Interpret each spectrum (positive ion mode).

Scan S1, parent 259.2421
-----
67.0546, 17 <C5H7+ (loss of C14H24)>
79.0544, 8 <C6H7+ (loss of C13H24)>
81.0700, 66 <C6H9+ (loss of C13H22)>
91.8883, 17
93.0700, 25 <C7H9+ (loss of C12H22)>
95.0855, 74 <C7H11+ (loss of C12H20)>
107.0858, 29 <C8H11+ (loss of C11H20)>
109.0764, 6
109.1014, 63 <C8H13+ (loss of C11H18)>
112.0873, 9
121.1014, 40 <C9H13+ (loss of C10H18)>
123.1171, 25 <C9H15+ (loss of C10H16)>
124.0873, 6
133.1015, 6 <C10H13+ (loss of C9H18)>
135.1170, 64 <C10H15+ (loss of C9H16)>
137.1327, 7 <C10H17+ (loss of C9H14)>
149.1327, 100 <C11H17+ (loss of C8H14)>
150.1363, 9
163.1481, 58 <C12H19+ (loss of C7H12)>
164.1518, 9
166.1068, 7
175.1486, 7 <C13H19+ (loss of C6H12)>
177.1638, 21 <C13H21+ (loss of C6H10)>
189.1644, 15 <C14H21+ (loss of C5H10)>
203.1796, 19 <C15H23+ (loss of C4H8)>
208.8148, 7
218.1400, 7
259.2418, 40 <C19H31+ (precursor)>
-----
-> The ion is C19H31+. Estimated probability 1.00. Retention 482 s.

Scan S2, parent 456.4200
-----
57.0704, 46 <C4H9+>
69.0702, 31 <C5H9+>
71.0858, 31 <C5H11+>
81.0700, 41 <C6H9+>
83.0857, 27 <C6H11+>
85.1013, 37 <C6H13+>
93.0699, 18 <C7H9+>
95.0855, 49 <C7H11+>
97.1013, 27 <C7H13+>
107.0857, 24 <C8H11+>
109.1014, 42 <C8H13+>
111.1170, 21 <C8H15+>
121.1013, 33 <C9H13+>
123.1169, 20 <C9H15+>
133.1015, 21 <C10H13+>
135.1171, 86 <C10H15+>
147.1171, 52 <C11H15+>
149.1327, 34 <C11H17+>
161.1326, 43 <C12H17+>
175.1485, 28 <C13H19+>
189.1640, 25 <C14H21+>
201.1641, 21 <C15H21+>
203.1801, 19 <C15H23+>
229.1948, 19 <C17H25+>
243.2111, 28 <C18H27+>
397.3830, 100 <C29H49+ (loss of C2H5NO)>
398.3862, 32
415.3930, 24 <C29H51O+ (loss of C2H3N)>
-----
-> Best formula C31H53NO as [M+H]+; not identified further. Retention 490 s.

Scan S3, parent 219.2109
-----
67.0546, 23 <C5H7+ (loss of C11H20)>
69.0704, 14 <C5H9+ (loss of C11H18)>
81.0701, 98 <C6H9+ (loss of C10H18)>
83.0858, 17 <C6H11+ (loss of C10H16)>
87.0443, 16
93.0700, 12 <C7H9+ (loss of C9H18)>
95.0856, 100 <C7H11+ (loss of C9H16)>
97.0762, 13
97.1014, 15 <C7H13+ (loss of C9H14)>
107.0858, 17 <C8H11+ (loss of C8H16)>
109.1014, 92 <C8H13+ (loss of C8H14)>
110.0716, 13
121.1013, 28 <C9H13+ (loss of C7H14)>
123.1171, 79 <C9H15+ (loss of C7H12)>
124.1209, 13
135.1172, 35 <C10H15+ (loss of C6H12)>
136.0876, 20
137.0827, 31
137.1328, 23 <C10H17+ (loss of C6H10)>
138.1033, 14
149.1327, 35 <C11H17+ (loss of C5H10)>
161.0825, 16
163.1482, 30 <C12H19+ (loss of C4H8)>
177.1141, 13
178.1091, 38
179.0930, 38
202.1094, 14
219.2112, 26 <C16H27+ (precursor)>
-----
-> The ion is C16H27+. Estimated probability 1.00. Retention 480 s.

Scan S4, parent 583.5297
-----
55.0547, 11 <C4H7+>
57.0704, 37 <C4H9+>
67.0546, 14 <C5H7+>
69.0702, 23 <C5H9+>
71.0858, 33 <C5H11+>
81.0700, 38 <C6H9+>
83.0857, 34 <C6H11+>
85.1012, 24 <C6H13+>
95.0856, 38 <C7H11+>
97.0648, 11 <C6H9O+>
97.1012, 34 <C7H13+>
107.0857, 20 <C8H11+>
109.1015, 20 <C8H13+>
111.1170, 10 <C8H15+>
121.1012, 22 <C9H13+>
123.1172, 11 <C9H15+>
135.1171, 37 <C10H15+>
139.1121, 22 <C9H15O+>
149.1324, 22 <C11H17+>
163.1486, 13 <C12H19+>
167.1432, 10 <C11H19O+>
177.1641, 12 <C13H21+>
195.1748, 11 <C13H23O+>
247.2420, 58 <C18H31+>
248.2460, 11
265.2527, 100 <C18H33O+>
266.2559, 21
283.2632, 39 <C18H35O2+>
-----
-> Likely formula C36H70O5 ([M+H]+, ion C36H71O5+). Estimated probability 0.88. Retention 459 s.
Candidates for C36H70O5 [M+H]+, with the chance of each: 0.21 12-(12-hydroxyoctadecanoyloxy)octadecanoic acid, CCCCCCC(O)CCCCCCCCCCC(=O)OC(CCCCCC)CCCCCCCCCCC(=O)O; 0.05 12-(7-hydroxyoctadecanoyloxy)octadecanoic acid, CCCCCCCCCCCC(O)CCCCCC(=O)OC(CCCCCC)CCCCCCCCCCC(=O)O; 0.04 8-hydroxyoctadecanoyl 8-hydroxyoctadecanoate, CCCCCCCCCCC(O)CCCCCCC(=O)OC(=O)CCCCCCC(O)CCCCCCCCCC; 0.03 12-hydroxyoctadecanoyl 12-hydroxyoctadecanoate, CCCCCCC(O)CCCCCCCCCCC(=O)OC(=O)CCCCCCCCCCC(O)CCCCCC; 0.03 4-hydroxyoctadecanoyl 4-hydroxyoctadecanoate, CCCCCCCCCCCCCCC(O)CCC(=O)OC(=O)CCC(O)CCCCCCCCCCCCCC; 0.64 something else

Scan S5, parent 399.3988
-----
57.0704, 29 <C4H9+>
67.0547, 20 <C5H7+>
69.0702, 28 <C5H9+>
71.0859, 33 <C5H11+>
81.0701, 73 <C6H9+>
83.0857, 34 <C6H11+>
85.1013, 20 <C6H13+>
93.0698, 14 <C7H9+>
95.0856, 100 <C7H11+>
97.1013, 29 <C7H13+>
107.0856, 25 <C8H11+>
109.1014, 89 <C8H13+>
111.1170, 17 <C8H15+>
121.1015, 31 <C9H13+>
123.1171, 42 <C9H15+>
125.1327, 13 <C9H17+>
135.1172, 64 <C10H15+>
137.1329, 21 <C10H17+>
147.1170, 14 <C11H15+>
149.1326, 72 <C11H17+>
151.1482, 16 <C11H19+>
161.1327, 19 <C12H17+>
163.1483, 50 <C12H19+>
177.1641, 25 <C13H21+>
189.1645, 21 <C14H21+>
203.1803, 17 <C15H23+ (loss of C14H28)>
383.3682, 17 <C28H47+ (loss of CH4)>
399.3990, 34 <C29H51+ (precursor)>
-----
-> The ion is C29H51+. Estimated probability 0.92. Retention 476 s.

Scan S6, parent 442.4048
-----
57.0703, 15 <C4H9+>
71.0858, 23 <C5H11+>
81.0701, 31 <C6H9+>
83.0856, 10 <C6H11+>
85.1012, 22 <C6H13+>
93.0698, 11 <C7H9+>
95.0856, 36 <C7H11+>
97.1012, 19 <C7H13+>
109.1013, 29 <C8H13+>
111.1170, 10 <C8H15+>
119.0857, 10 <C9H11+>
121.1013, 20 <C9H13+>
123.1170, 15 <C9H15+>
133.1014, 10 <C10H13+>
135.1171, 49 <C10H15+>
137.1329, 10 <C10H17+>
147.1170, 38 <C11H15+>
149.1327, 19 <C11H17+>
161.1327, 28 <C12H17+>
175.1483, 17 <C13H19+>
179.1796, 11 <C13H23+>
189.1640, 16 <C14H21+>
201.1642, 10 <C15H21+>
203.1797, 15 <C15H23+>
243.2110, 20 <C18H27+ (loss of C12H25NO)>
383.3673, 100 <C28H47+ (loss of C2H5NO)>
384.3711, 28
401.3780, 21 <C28H49O+ (loss of C2H3N)>
-----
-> Best ion formula, uncertain: C30H52NO+. Estimated probability 0.51. Retention 470 s.

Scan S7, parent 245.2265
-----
67.0547, 19 <C5H7+ (loss of C13H22)>
69.0702, 9 <C5H9+ (loss of C13H20)>
79.0545, 7 <C6H7+ (loss of C12H22)>
81.0700, 46 <C6H9+ (loss of C12H20)>
83.0857, 5 <C6H11+ (loss of C12H18)>
93.0700, 17 <C7H9+ (loss of C11H20)>
95.0856, 49 <C7H11+ (loss of C11H18)>
107.0856, 17 <C8H11+ (loss of C10H18)>
109.1014, 32 <C8H13+ (loss of C10H16)>
121.1014, 41 <C9H13+ (loss of C9H16)>
122.0716, 4
123.1171, 11 <C9H15+ (loss of C9H14)>
124.0873, 10
133.1017, 6 <C10H13+ (loss of C8H16)>
135.1171, 100 <C10H15+ (loss of C8H14)>
136.1205, 7
147.1171, 6 <C11H15+ (loss of C7H14)>
149.1326, 97 <C11H17+ (loss of C7H12)>
150.1359, 11
161.0823, 6
161.1324, 6 <C12H17+ (loss of C6H12)>
163.0981, 5
163.1483, 26 <C12H19+ (loss of C6H10)>
175.1483, 11 <C13H19+ (loss of C5H10)>
189.1638, 14 <C14H21+ (loss of C4H8)>
204.1250, 8
205.1199, 14
245.2266, 35 <C18H29+ (precursor)>
-----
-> The ion is C18H29+. Estimated probability 1.00. Retention 482 s.

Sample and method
Source: Homo sapiens
Mass spectrometer: Q Exactive
Study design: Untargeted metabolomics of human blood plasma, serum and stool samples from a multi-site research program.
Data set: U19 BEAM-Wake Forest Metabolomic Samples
Tags: Serum, Plasma, Fecal
